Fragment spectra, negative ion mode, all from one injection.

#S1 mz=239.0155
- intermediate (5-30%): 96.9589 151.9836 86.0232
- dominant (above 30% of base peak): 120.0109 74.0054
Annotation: Best structure, with high confidence: Cystine, NC(CSSCC(N)C(=O)O)C(=O)O (C6H12N2O4S2, [M-H]-). RT 10.1 min. Collision energy 30.
Structure candidates for C6H12N2O4S2 [M-H]-, most likely first: Cystine, NC(CSSCC(N)C(=O)O)C(=O)O 94%; none of these 6%

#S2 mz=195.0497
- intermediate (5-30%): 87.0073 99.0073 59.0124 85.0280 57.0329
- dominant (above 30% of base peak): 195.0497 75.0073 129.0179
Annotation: C6H12O7, [M-H]-: Gluconic acid or an isomer (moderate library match). O=C(O)C(O)C(O)C(O)C(O)CO. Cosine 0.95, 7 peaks. RT 10.7 min. Collision energy 30.

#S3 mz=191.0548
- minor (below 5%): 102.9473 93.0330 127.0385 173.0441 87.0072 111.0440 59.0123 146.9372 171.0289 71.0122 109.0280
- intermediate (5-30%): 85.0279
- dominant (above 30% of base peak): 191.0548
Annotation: Neutral losses: H2O (water) to 173.0441. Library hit: Quinic acid; C7H12O6; [M-H]-; O=C(O)C1(O)CC(O)C(O)C(O)C1. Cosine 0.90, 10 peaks. RT 10.4 min. Collision energy 30.

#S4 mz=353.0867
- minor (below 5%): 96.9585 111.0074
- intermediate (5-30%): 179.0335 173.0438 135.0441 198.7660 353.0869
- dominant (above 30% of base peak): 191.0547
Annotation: Level 2: Chlorogenic Acid | C16H18O9 | [M-H]- | O=C(C=Cc1ccc(O)c(O)c1)OC1CC(O)(C(=O)O)CC(O)C1O. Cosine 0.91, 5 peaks. RT 10.0 min. Collision energy 30.

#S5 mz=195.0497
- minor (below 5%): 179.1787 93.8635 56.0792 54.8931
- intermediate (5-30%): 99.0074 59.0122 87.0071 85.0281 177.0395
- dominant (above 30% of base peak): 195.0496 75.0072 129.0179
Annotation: Peaks explained: 129.0179 C5H5O4-, 99.0074 C4H3O3-, 87.0071 C3H3O3-, 85.0281 C4H5O2-, 75.0072 C2H3O3-, 59.0122 C2H3O2-. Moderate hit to Gluconic acid, O=C(O)C(O)C(O)C(O)C(O)CO; C6H12O7 as [M-H]-. The formula is firmer than the structure. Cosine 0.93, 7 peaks. RT 10.6 min. Collision energy 30.

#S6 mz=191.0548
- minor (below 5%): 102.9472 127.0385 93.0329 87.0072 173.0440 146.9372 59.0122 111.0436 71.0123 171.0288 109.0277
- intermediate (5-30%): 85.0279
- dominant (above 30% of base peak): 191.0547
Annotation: The precursor loses H2O (water) to 173.0440. Characteristic ions: 59.0122 acetate or sugar cross-ring ion. C7H12O6, seen as [M-H]-. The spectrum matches Quinic acid, O=C(O)C1(O)CC(O)C(O)C(O)C1 (MSI level 2). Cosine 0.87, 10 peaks. RT 10.5 min. Collision energy 30.

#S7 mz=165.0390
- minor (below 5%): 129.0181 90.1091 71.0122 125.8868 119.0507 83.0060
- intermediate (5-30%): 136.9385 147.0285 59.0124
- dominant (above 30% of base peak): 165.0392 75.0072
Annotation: C5H9O6-; most likely C5H10O6 as [M-H]-. No structure assigned. RT 10.2 min. Collision energy 30.
Structure candidates for C5H10O6 [M-H]-, most likely first: Xylonic acid, O=C(O)C(O)C(O)C(O)CO 32%; 2,3,5,5-tetrahydroxypentanoic acid, O=C(O)C(O)C(O)CC(O)O 8%; 3,4,5-trihydroxypentaneperoxoic acid, O=C(CC(O)C(O)CO)OO 5%; none of these 55%

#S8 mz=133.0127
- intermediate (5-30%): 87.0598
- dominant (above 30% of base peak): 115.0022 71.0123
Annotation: Assigned ions: 115.0022 C4H3O4-, 71.0123 C3H3O2-. Composition C4H5O5-; not identified further. RT 10.7 min. Collision energy 30.

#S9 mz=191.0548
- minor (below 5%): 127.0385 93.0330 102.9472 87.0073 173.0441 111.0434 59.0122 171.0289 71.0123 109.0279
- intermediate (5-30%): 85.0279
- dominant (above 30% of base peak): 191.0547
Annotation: Assigned ions: 127.0385 C6H7O3-, 93.0330 C6H5O-, 85.0279 C4H5O2-. Level 2: Quinic acid | C7H12O6 | [M-H]- | O=C(O)C1(O)CC(O)C(O)C(O)C1. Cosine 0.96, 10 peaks. RT 10.2 min. Collision energy 30.

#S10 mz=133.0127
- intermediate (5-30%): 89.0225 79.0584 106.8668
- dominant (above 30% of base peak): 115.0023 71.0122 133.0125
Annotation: Assigned ions: 115.0023 C4H3O4-, 71.0122 C3H3O2-. C4H5O5-; most likely C4H6O5 as [M-H]-. No structure assigned. RT 10.3 min. Collision energy 30.
Structure candidates for C4H6O5 [M-H]-, most likely first: Malic acid, O=C(O)CC(O)C(=O)O 13%; 2,3-dihydroxy-4-oxobutanoic acid, O=CC(O)C(O)C(=O)O 7%; 2,4,4-trihydroxybut-3-enoic acid, O=C(O)C(O)C=C(O)O 5%; 4,4-dihydroxy-3-oxobutanoic acid, O=C(O)CC(=O)C(O)O 3%; none of these 72%

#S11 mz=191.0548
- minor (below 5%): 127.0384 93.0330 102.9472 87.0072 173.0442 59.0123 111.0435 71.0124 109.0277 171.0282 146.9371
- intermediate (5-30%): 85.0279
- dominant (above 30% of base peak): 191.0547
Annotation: Fragment formulas: 127.0384 C6H7O3-, 93.0330 C6H5O-, 85.0279 C4H5O2-. Putatively Quinic acid (C7H12O6, [M-H]-): O=C(O)C1(O)CC(O)C(O)C(O)C1. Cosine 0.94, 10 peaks. RT 10.1 min. Collision energy 30.

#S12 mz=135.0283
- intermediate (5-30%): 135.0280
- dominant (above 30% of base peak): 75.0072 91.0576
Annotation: Composition C4H7O5-; not identified further. Class: Organooxygen compounds. RT 10.2 min. Collision energy 30.

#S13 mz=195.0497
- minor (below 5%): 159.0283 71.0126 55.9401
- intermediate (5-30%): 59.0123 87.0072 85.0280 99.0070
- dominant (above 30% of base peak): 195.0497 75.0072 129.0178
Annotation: [M-H]- of C6H12O7. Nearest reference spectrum Gluconic acid, O=C(O)C(O)C(O)C(O)C(O)CO; the fit is partial, so an isomer is as likely. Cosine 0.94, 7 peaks. RT 10.4 min. Collision energy 30.

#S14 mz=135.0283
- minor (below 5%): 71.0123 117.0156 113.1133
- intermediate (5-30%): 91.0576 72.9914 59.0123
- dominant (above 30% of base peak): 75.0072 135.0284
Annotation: Putatively Threonic acid (C4H8O5, [M-H]-): O=C(O)C(O)C(O)CO. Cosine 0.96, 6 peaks. RT 10.1 min. Collision energy 30.

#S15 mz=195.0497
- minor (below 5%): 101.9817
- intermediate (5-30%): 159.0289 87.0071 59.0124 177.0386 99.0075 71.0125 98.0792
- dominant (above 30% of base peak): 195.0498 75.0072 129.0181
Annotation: C6H12O7, [M-H]-: Gluconic acid or an isomer (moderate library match). O=C(O)C(O)C(O)C(O)C(O)CO. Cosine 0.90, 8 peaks. RT 10.3 min. Collision energy 30.

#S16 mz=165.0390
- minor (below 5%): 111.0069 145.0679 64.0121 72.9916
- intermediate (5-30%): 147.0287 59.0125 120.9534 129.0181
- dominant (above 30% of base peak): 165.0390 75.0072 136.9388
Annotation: C5H9O6-; most likely C5H10O6 as [M-H]-. No structure assigned. RT 10.1 min. Collision energy 30.
Structure candidates for C5H10O6 [M-H]-, most likely first: Xylonic acid, O=C(O)C(O)C(O)C(O)CO 32%; 2,3,5,5-tetrahydroxypentanoic acid, O=C(O)C(O)C(O)CC(O)O 8%; 3,4,5-trihydroxypentaneperoxoic acid, O=C(CC(O)C(O)CO)OO 5%; none of these 55%

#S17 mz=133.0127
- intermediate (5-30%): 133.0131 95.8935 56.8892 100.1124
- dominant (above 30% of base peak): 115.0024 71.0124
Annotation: Composition C4H5O5-; not identified further. RT 10.3 min. Collision energy 30.

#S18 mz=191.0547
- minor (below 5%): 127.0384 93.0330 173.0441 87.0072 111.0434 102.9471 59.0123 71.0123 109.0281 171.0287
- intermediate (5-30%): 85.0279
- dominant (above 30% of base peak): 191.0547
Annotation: Putatively Quinic acid (C7H12O6, [M-H]-): O=C(O)C1(O)CC(O)C(O)C(O)C1. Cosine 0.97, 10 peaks. RT 10.3 min. Collision energy 30.

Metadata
Acquired on: Thermo Q Exactive Plus Orbitrap
Run type: pooled QC
Method: HILIC, negative mode
Run details: material: Jejunum
Project: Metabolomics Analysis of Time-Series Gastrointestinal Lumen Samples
